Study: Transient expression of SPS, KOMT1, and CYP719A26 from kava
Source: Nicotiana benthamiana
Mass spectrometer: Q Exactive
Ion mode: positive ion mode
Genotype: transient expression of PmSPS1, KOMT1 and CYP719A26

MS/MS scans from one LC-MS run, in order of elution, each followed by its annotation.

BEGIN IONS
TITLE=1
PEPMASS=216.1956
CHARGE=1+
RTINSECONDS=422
163.1479 100 C12H19+
83.0855 69 C6H11+
97.1011 49 C7H13+
81.0699 37 C6H9+
181.1584 36 C12H21O+
107.0854 36 C8H11+
69.0699 31 C5H9+
121.1010 29 C9H13+
95.0855 25 C7H11+
111.0803 23 C7H11O+
97.0647 20 C6H9O+
125.0963 19
55.0545 16 C4H7+
93.0697 14 C7H9+
139.1116 14 C9H15O+
57.0700 13 C4H9+
198.1845 13 C12H24NO+
123.1165 11 C9H15+
100.0756 11 C5H10NO+
135.1168 10 C10H15+
151.9390 10
109.1013 10 C8H13+
END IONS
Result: Composition C12H26NO2+; not identified further. Estimated probability 1.00.

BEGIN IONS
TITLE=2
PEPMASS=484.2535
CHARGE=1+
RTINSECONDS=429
159.1167 100 C12H15+
173.1324 45 C13H17+
201.1636 33 C15H21+
105.0698 31 C8H9+
119.0854 29 C9H11+
117.0698 25 C9H9+
145.1010 18 C11H13+
109.1011 16 C8H13+
131.0855 14 C10H11+
107.0854 12 C8H11+
127.0388 12 C6H7O3+
85.0283 11 C4H5O2+
95.0854 10 C7H11+
203.1789 9 C15H23+
83.0854 7 C6H11+
109.0283 6 C6H5O2+
147.1169 5 C11H15+
105.0182 5 C3H5O4+
133.1014 4 C10H13+
159.0286 4 C6H7O5+
121.1012 4
145.0497 3
END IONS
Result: Ion C24H38NO9+, likely [M+NH4]+ of C24H34O9; structure open. Estimated probability 0.90.

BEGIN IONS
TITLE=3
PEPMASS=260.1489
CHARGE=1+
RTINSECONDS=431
214.1434 100 C11H20NO3+
154.1224 93 C9H16NO+
116.0341 53 C4H6NO3+
104.0341 50 C3H6NO3+
69.0699 40 C5H9+
196.1330 29 C11H18NO2+
128.1433 23 C8H18N+
172.9419 22
111.1169 17 C8H15+
190.9531 17
195.9579 14
213.9689 11
98.0963 7 C6H12N+
70.0652 6 C4H8N+
172.1331 6 C9H18NO2+
179.1064 5 C11H15O2+
154.9315 5
84.0807 3
158.8109 2
END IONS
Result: Ion C12H22NO5+, likely [M+H]+ of C12H21NO5; structure open. Estimated probability 0.96.

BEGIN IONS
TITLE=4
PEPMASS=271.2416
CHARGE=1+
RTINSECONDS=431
271.2415 100 C20H31+ (precursor)
95.0854 44 C7H11+
109.1010 44 C8H13+
161.1322 39 C12H17+
121.1010 36 C9H13+
215.1790 35 C16H23+
149.1322 32 C11H17+
163.1478 31 C12H19+
81.0698 30 C6H9+
107.0854 29 C8H11+
175.1479 28 C13H19+
201.1634 24 C15H21+
147.1166 24 C11H15+
123.1166 22 C9H15+
119.0854 21 C9H11+
159.1166 19 C12H15+
135.1166 17 C10H15+
105.0697 15 C8H9+
133.1009 14 C10H13+
177.1635 14 C13H21+
173.1322 13 C13H17+
187.1478 12 C14H19+
END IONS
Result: Composition C20H31+; not identified further. Estimated probability 1.00.

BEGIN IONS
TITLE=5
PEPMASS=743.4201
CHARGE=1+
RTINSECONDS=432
85.0283 100 C4H5O2+
71.0491 57 C4H7O+
129.0544 36 C6H9O3+
109.1011 28 C8H13+
95.0854 23 C7H11+
81.0698 20 C6H9+
107.0854 20 C8H11+
119.0853 19 C9H11+
121.1010 19 C9H13+
83.0490 16 C5H7O+
159.1166 16 C12H15+
161.1321 16 C12H17+
149.1323 16 C11H17+
111.0439 16 C6H7O2+
135.1166 14 C10H15+
147.1166 13 C11H15+
271.2413 13 C20H31+
93.0698 12 C7H9+
173.1322 12 C13H17+
145.1009 11 C11H13+
175.1478 11 C13H19+
201.1635 11 C15H21+
END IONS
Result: Composition C38H63O14+; not identified further. Estimated probability 0.94.

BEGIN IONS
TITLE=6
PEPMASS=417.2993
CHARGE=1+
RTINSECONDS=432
85.0283 100 C4H5O2+
109.1010 88 C8H13+
71.0491 84 C4H7O+
95.0854 61 C7H11+
81.0698 58 C6H9+
119.0854 55 C9H11+
121.1010 54 C9H13+
107.0854 50 C8H11+
147.1166 45 C11H15+
269.2258 44 C20H29+
159.1165 43 C12H15+
161.1324 40 C12H17+
135.1167 39 C10H15+
149.1322 38 C11H17+
145.1010 36 C11H13+
93.0697 35 C7H9+
105.0696 33 C8H9+
123.1166 30 C9H15+
215.1787 30 C16H23+
133.1009 29 C10H13+
173.1322 29 C13H17+
201.1633 28 C15H21+
END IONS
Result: Composition C26H41O4+; not identified further. Estimated probability 0.99.

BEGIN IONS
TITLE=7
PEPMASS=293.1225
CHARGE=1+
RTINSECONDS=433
85.0283 100 C4H5O2+
71.0491 35 C4H7O+
129.0545 32 C6H9O3+
111.0440 28 C6H7O2+
83.0491 23 C5H7O+
153.0544 22 C8H9O3+
171.0651 11 C8H11O4+
75.0441 8 C3H7O2+
113.0596 7 C6H9O2+
57.0337 7 C3H5O+
239.0907 7 C12H15O5+
147.0653 7 C6H11O4+
69.0335 6 C4H5O+
95.0489 6 C6H7O+
73.0284 5 C3H5O2+
99.0440 5 C5H7O2+
101.0595 5 C5H9O2+
109.0285 4 C6H5O2+
107.0854 4 C8H11+
157.0494 4 C7H9O4+
127.0390 4
201.0757 3
END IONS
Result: Composition C12H21O8+; not identified further. Estimated probability 1.00.

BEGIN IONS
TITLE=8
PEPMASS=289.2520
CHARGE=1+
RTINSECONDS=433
271.2416 100 C20H31+
149.1324 90 C11H17+
109.1011 84 C8H13+
81.0698 76 C6H9+
95.0854 68 C7H11+
121.1010 63 C9H13+
107.0855 49 C8H11+
161.1323 45 C12H17+
289.2521 43 C20H33O+ (precursor)
135.1167 42 C10H15+
123.1167 41 C9H15+
163.1480 41 C12H19+
231.2103 41 C17H27+
175.1478 39 C13H19+
119.0856 26 C9H11+
147.1167 25 C11H15+
215.1788 25 C16H23+
189.1645 21 C14H21+
201.1634 21 C15H21+
93.0699 20 C7H9+
133.1007 20 C10H13+
105.0701 20 C8H9+
END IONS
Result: Composition C20H33O+; not identified further. Estimated probability 1.00.

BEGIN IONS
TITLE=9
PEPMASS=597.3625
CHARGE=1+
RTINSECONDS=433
85.0284 100 C4H5O2+
71.0492 52 C4H7O+
109.1011 30 C8H13+
271.2415 28 C20H31+
129.0546 27 C6H9O3+
121.1011 25 C9H13+
149.1326 22 C11H17+
95.0854 21 C7H11+
107.0854 21 C8H11+
81.0699 21 C6H9+
119.0854 21 C9H11+
161.1324 20 C12H17+
163.1478 20 C12H19+
175.1480 17 C13H19+
159.1168 17 C12H15+
123.1165 17 C9H15+
215.1792 16 C16H23+
173.1323 14 C13H17+
201.1636 14 C15H21+
135.1169 14 C10H15+
147.1166 13 C11H15+
189.1635 11 C14H21+
END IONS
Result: Composition C32H53O10+; not identified further. Estimated probability 1.00.

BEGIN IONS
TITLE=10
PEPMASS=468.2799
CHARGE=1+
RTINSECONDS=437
85.0283 100 C4H5O2+
73.0284 70 C3H5O2+
97.0284 69 C5H5O2+
145.0493 51 C6H9O4+
127.0389 42 C6H7O3+
133.0494 40 C5H9O4+
115.0389 36 C5H7O3+
69.0335 19 C4H5O+
61.0286 11 C2H5O2+
83.0856 11
140.0684 9
57.0337 9 C3H5O+
109.0282 8 C6H5O2+
163.0602 7 C6H11O5+
91.0388 6 C3H7O3+
99.0440 5 C5H7O2+
71.0491 5 C4H7O+
103.0387 5 C4H7O3+
81.0334 4 C5H5O+
241.0710 4 C11H13O6+
139.0751 4
97.1008 3
END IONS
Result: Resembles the [M+NH4]+ spectrum of 2-octoxy-6-[[(2S,3R,4S,5R)-3,4,5-trihydroxyoxan-2-yl]oxymethyl]oxane-3,4,5-triol (CCCCCCCCOC1OC(COC2OCC(O)C(O)C2O)C(O)C(O)C1O, m/z 442.2647); the precursor differs by +C2H2. 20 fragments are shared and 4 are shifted. That gives C21H38O10 ([M+NH4]+). Most simply C2H2 more (two carbons and a double bond), position undetermined. The link is tentative.

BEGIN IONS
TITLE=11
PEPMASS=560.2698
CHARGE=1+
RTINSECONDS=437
217.1584 100 C15H21O+
199.1478 69 C15H19+
85.0283 68 C4H5O2+
127.0388 63 C6H7O3+
157.1010 50 C12H13+
105.0181 42 C3H5O4+
119.0854 38 C9H11+
145.0494 36 C6H9O4+
97.0283 31 C5H5O2+
143.0854 30 C11H11+
109.0283 27 C6H5O2+
189.1636 25 C14H21+
161.0958 20 C11H13O+
107.0854 18 C8H11+
69.0699 18 C5H9+
159.0285 13 C6H7O5+
93.0698 13 C7H9+
87.0075 13 C3H3O3+
95.0854 12 C7H11+
159.1167 12 C12H15+
133.1010 11 C10H13+
231.0495 11 C9H11O7+
END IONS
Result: Ion C26H42NO12+, likely [M+NH4]+ of C26H38O12; structure open. Estimated probability 0.99.

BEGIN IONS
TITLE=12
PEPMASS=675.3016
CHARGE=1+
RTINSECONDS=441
520.2061 100 C28H30N3O7+
458.1697 65 C26H24N3O5+
367.1288 65 C20H19N2O5+
325.1172 44 C18H17N2O4+
204.0650 39 C11H10NO3+
355.1292 34 C19H19N2O5+
166.0862 31 C9H12NO2+
287.1381 24 C16H19N2O3+
269.1286 24 C16H17N2O2+
488.1810 23 C27H26N3O6+
399.1562 21 C24H21N3O3+•
416.1601 19 C24H22N3O4+
446.1692 14 C25H24N3O5+
339.1334 8 C19H19N2O4+
569.2381 7 C32H33N4O6+
492.2081 7
190.0501 7 C10H8NO3+
327.1331 7 C18H19N2O4+
138.0912 7 C8H12NO+
440.1606 7 C26H22N3O4+
404.1547 6
285.1221 6 C16H17N2O3+
END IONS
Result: Ion C36H43N4O9+, likely [M+H]+ of C36H42N4O9; structure open. Estimated probability 0.98.

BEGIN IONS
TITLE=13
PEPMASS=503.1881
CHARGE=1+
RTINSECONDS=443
255.1351 100 C15H20NaO2+
227.0520 26 C8H12NaO6+
417.1873 25 C21H30NaO7+
459.1999 24
503.1874 19 C24H32NaO10+ (precursor)
271.0424 19 C9H12NaO8+
233.1536 9 C15H21O2+
201.1641 8 C15H21+
85.0284 7 C4H5O2+
127.0389 7 C6H7O3+
219.1747 7 C15H23O+
163.1479 7 C12H19+
423.1815 3
273.1454 3
296.1595 3
158.7988 3
391.2064 3
145.1003 3
105.0181 3
81.0697 2
109.0288 2
215.7716 2
END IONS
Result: Ion C24H32NaO10+, likely [M+Na]+ of C24H32O10; structure open. Class: Prenol lipids. Estimated probability 0.97.

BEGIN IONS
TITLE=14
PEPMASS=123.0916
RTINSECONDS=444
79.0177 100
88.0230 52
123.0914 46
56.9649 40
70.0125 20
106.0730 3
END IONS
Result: No annotation.

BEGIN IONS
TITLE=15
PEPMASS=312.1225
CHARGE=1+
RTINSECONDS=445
175.0388 100 C10H7O3+
121.0646 29 C8H9O+
145.0282 10 C9H5O2+
163.0386 4 C9H7O3+
312.1236 4 C18H18NO4+ (precursor)
END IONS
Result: Composition C18H18NO4+; not identified further. Estimated probability 1.00.

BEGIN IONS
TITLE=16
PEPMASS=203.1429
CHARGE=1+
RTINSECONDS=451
159.1167 100 C12H15+
117.0698 35 C9H9+
203.1428 17 C14H19O+ (precursor)
157.1012 7 C12H13+
185.1325 6 C14H17+
147.1165 6 C11H15+
95.0854 5 C7H11+
105.0699 5 C8H9+
119.0854 4 C9H11+
131.0855 4 C10H11+
121.1011 4 C9H13+
109.1011 4 C8H13+
143.0856 4
123.1167 3
144.0933 3
107.0852 3
133.1012 3
END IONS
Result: Composition C14H19O+; not identified further. Estimated probability 1.00.
Structure candidates, most likely first: 5-(4-propan-2-ylphenyl)pentanoic acid, CC(C)c1ccc(CCCCC(=O)O)cc1 as [M+H-H2O]+: 0.35; 3-(3-methyl-2,3-dihydro-1H-inden-5-yl)butanal, CC(CC=O)c1ccc2c(c1)C(C)CC2 as [M+H]+: 0.07; 3-[4-(2-hydroxy-2-methylpropyl)phenyl]butanal, CC(CC=O)c1ccc(CC(C)(C)O)cc1 as [M+H-H2O]+: 0.06; something else: 0.52

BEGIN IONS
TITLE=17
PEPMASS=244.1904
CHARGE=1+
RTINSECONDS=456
226.1798 100 C13H24NO2+
180.1745 54 C12H22N+
163.1480 30 C12H19+
83.0855 22 C6H11+
81.0699 16 C6H9+
181.1594 12 C12H21O+
142.0682 12
198.1849 11 C12H24NO+
95.0853 11 C7H11+
173.1319 10 C13H17+
97.1011 9 C7H13+
121.1013 9 C9H13+
107.0855 7 C8H11+
208.1697 6 C13H22NO+
124.1121 6 C8H14N+
69.0697 5 C5H9+
111.0802 3
97.0647 3
114.0913 3
226.2160 3
199.0904 3
55.0545 3
END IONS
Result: Ion C13H26NO3+, likely [M+H]+ of C13H25NO3; structure open. Estimated probability 0.98.
Structure candidates for C13H25NO3 [M+H]+, most likely first: 13-amino-13-oxotridecanoic acid, NC(=O)CCCCCCCCCCCC(=O)O (in silico): 0.21; something else: 0.79

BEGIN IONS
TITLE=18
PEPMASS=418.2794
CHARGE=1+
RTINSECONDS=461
203.1792 100 C15H23+
163.1479 66 C12H19+
221.1897 49 C15H25O+
81.0698 48 C6H9+
97.0647 30 C6H9O+
85.0283 22 C4H5O2+
93.0698 14 C7H9+
109.1011 13 C8H13+
145.0494 12 C6H9O4+
123.1167 12 C9H15+
121.1011 11 C9H13+
107.0855 9 C8H11+
95.0854 9 C7H11+
161.1323 9 C12H17+
139.1116 9 C9H15O+
147.1166 8 C11H15+
175.1478 7 C13H19+
127.0388 7 C6H7O3+
111.1167 6 C8H15+
97.0284 5 C5H5O2+
105.0697 5 C8H9+
97.1011 5
END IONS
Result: Level 3: related to the [M+NH4]+ ion of 2-[(2E)-4-hydroxy-3,7-dimethylocta-2,6-dienoxy]-6-(hydroxymethyl)oxane-3,4,5-triol, CC(C)=CCC(O)C(C)=CCOC1OC(CO)C(O)C(O)C1O, with +C5H8 (+68.0626 Da). (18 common, 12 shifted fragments) So [M+NH4]+ of C21H36O7. The formula is firmer than the structure.

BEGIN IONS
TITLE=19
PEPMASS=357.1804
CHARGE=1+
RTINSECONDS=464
175.0388 100 C10H7O3+
312.1226 25 C18H18NO4+
357.1780 18 C20H25N2O4+ (precursor)
121.0647 16 C8H9O+
145.0279 3
END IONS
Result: Best formula C20H24N2O4 as [M+H]+; not identified further.

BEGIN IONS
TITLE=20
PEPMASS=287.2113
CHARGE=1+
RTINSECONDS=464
287.2113 100 C18H27N2O+ (precursor)
144.0806 48 C10H10N+
161.1071 32 C10H13N2+
106.0651 13
132.0806 8 C9H10N+
56.0497 6
269.2012 2 C18H25N2+
57.0701 2
127.1117 2 C8H15O+
159.0918 2 C10H11N2+
118.0650 1 C8H8N+
80.0493 1
END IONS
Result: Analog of Trp-C8:0 (CCCCCCCC(=O)NC(Cc1c[nH]c2ccccc12)C(=O)O); mass difference -43.9898, -CO2. 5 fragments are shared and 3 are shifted. Formula C18H26N2O, [M+H]+. The scaffold is a hypothesis.

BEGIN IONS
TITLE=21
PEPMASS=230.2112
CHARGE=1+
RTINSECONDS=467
177.1637 100 C13H21+
97.1011 78 C7H13+
69.0699 66 C5H9+
121.1011 62 C9H13+
83.0855 57 C6H11+
95.0855 56 C7H11+
135.1167 43 C10H15+
81.0698 41 C6H9+
195.1741 39 C13H23O+
107.0854 32 C8H11+
125.0960 30 C8H13O+
111.0802 26 C7H11O+
111.1167 26 C8H15+
139.1118 24
97.0648 24 C6H9O+
71.0855 24 C5H11+
109.1012 23 C8H13+
57.0700 22 C4H9+
93.0697 18 C7H9+
55.0544 18 C4H7+
212.2003 16 C13H26NO+
85.1011 13 C6H13+
END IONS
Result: Composition C13H28NO2+; not identified further. Estimated probability 0.99.

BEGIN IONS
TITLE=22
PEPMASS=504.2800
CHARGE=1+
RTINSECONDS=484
203.1791 100 C15H23+
127.0388 96 C6H7O3+
85.0283 74 C4H5O2+
105.0181 62 C3H5O4+
221.1895 60 C15H25O+
97.0283 59 C5H5O2+
145.0493 54 C6H9O4+
163.1478 31 C12H19+
109.0283 30 C6H5O2+
159.0285 28 C6H7O5+
81.0698 25 C6H9+
121.1010 18 C9H13+
87.0075 17 C3H3O3+
99.0439 17 C5H7O2+
69.0335 14 C4H5O+
123.1166 14 C9H15+
97.0647 12 C6H9O+
231.0495 12 C9H11O7+
93.0698 11 C7H9+
109.1010 10 C8H13+
81.0334 10 C5H5O+
107.0854 8 C8H11+
END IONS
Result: Ion C24H42NO10+, likely [M+NH4]+ of C24H38O10; structure open. Class: Prenol lipids. Estimated probability 0.95.

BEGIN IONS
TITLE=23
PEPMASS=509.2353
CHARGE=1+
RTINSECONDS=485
509.2351 100 C24H38NaO10+ (precursor)
465.2452 97 C23H38NaO8+
423.2340 15 C21H36NaO7+
227.0523 3
447.2345 3
END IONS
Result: Ion C24H38NaO10+, likely [M+Na]+ of C24H38O10; structure open. Estimated probability 0.93.

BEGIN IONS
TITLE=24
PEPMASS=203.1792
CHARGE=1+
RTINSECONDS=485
203.1791 100 C15H23+ (precursor)
121.1010 50 C9H13+
93.0698 48 C7H9+
133.1010 40 C10H13+
109.1011 40 C8H13+
147.1166 40 C11H15+
95.0854 36 C7H11+
107.0854 32 C8H11+
105.0698 25 C8H9+
119.0854 19 C9H11+
161.1322 17 C12H17+
81.0698 17 C6H9+
174.1275 14
123.1166 11 C9H15+
175.1478 10 C13H19+
97.1013 7 C7H13+
69.0697 6 C5H9+
146.0963 6
111.1167 4 C8H15+
91.0541 4 C7H7+
79.0541 3 C6H7+
67.0540 2
END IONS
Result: Composition C15H23+; not identified further. Estimated probability 1.00. May be an in-source fragment of 22.

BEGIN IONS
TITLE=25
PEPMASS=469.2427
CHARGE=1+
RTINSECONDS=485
81.0698 100 C6H9+
123.1167 83 C9H15+
203.1792 80 C15H23+
163.1480 60 C12H19+
135.1167 35 C10H15+
109.1011 34 C8H13+
221.1897 31 C15H25O+
121.1011 30 C9H13+
95.0853 30 C7H11+
127.0388 26 C6H7O3+
97.0647 24 C6H9O+
149.1325 18 C11H17+
107.0853 18 C8H11+
85.0284 17 C4H5O2+
93.0697 16 C7H9+
161.1324 16 C12H17+
109.0283 15 C6H5O2+
147.1166 15 C11H15+
133.1011 12 C10H13+
129.0183 12 C5H5O4+
201.1635 10 C15H21+
105.0181 9 C3H5O4+
END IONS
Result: Composition C24H37O9+; not identified further. Estimated probability 0.93.
